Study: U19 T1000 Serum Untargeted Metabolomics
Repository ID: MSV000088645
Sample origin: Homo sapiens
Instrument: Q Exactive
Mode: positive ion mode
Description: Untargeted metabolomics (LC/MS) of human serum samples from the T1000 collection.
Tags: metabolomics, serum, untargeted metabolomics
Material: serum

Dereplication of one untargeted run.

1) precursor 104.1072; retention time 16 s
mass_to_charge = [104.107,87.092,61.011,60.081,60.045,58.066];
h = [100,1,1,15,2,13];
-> The ion is C5H14NO+. Likely class: Organonitrogen compounds.
Assigned peaks: 104.107 C5H14NO+ precursor | 60.081 C3H10N+ loss of C2H4O | 60.045 C2H6NO+ loss of C3H8 | 58.066 C3H8N+ loss of C2H6O

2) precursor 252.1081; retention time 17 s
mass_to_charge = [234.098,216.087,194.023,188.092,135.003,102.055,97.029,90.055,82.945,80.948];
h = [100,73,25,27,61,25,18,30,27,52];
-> Likely formula C9H17NO7 ([M+H]+, ion C9H18NO7+).
Assigned peaks: 234.098 C9H16NO6+ loss of H2O | 216.087 C9H14NO5+ loss of 2 H2O | 188.092 C8H14NO4+ loss of CH2O2 + H2O | 102.055 C4H8NO2+ loss of C5H10O5 | 97.029 C5H5O2+ loss of C4H13NO5 | 90.055 C3H8NO2+ loss of C6H10O5
Structure candidates for C9H17NO7 [M+H]+, most likely first: N-(1-deoxy-fructopyranos-1-yl)-alanine betaine, CC(NCC1(O)OCC(O)C(O)C1O)C(=O)O 7% | N-(1-Deoxy-1-fructosyl)alanine, CC(NCC1(O)OC(CO)C(O)C1O)C(=O)O 6% | CC(NC(C=O)C(O)C(O)C(O)CO)C(=O)O 4% | not listed 83%

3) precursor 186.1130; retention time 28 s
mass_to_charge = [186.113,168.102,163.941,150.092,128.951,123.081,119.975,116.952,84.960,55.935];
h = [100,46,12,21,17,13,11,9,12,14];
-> The ion is C9H16NO3+.
Assigned peaks: 186.113 C9H16NO3+ precursor | 168.102 C9H14NO2+ loss of H2O | 150.092 C9H12NO+ loss of 2 H2O | 123.081 C8H11O+ loss of CH5NO2

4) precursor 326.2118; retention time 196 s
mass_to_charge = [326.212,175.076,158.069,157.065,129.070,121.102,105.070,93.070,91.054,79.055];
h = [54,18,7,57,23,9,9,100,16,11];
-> The ion is C21H28NO2+.
Assigned peaks: 326.212 C21H28NO2+ precursor | 175.076 C11H11O2+ loss of C10H17N | 157.065 C11H9O+ loss of C10H19NO | 129.070 C10H9+ loss of C11H19NO2 | 121.102 C9H13+ | 105.070 C8H9+ | 93.070 C7H9+ | 91.054 C7H7+ | 79.055 C6H7+

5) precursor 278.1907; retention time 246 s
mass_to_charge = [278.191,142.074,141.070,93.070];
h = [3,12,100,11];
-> [M+H]+ of *NCc1cccc2ccccc12 with * = one 9:3 alkyl chain, C20H23N; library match, given at the level the spectrum supports.
Assigned peaks: 278.191 C20H24N+ precursor | 141.070 C11H9+ loss of C9H15N | 93.070 C7H9+ loss of C13H15N
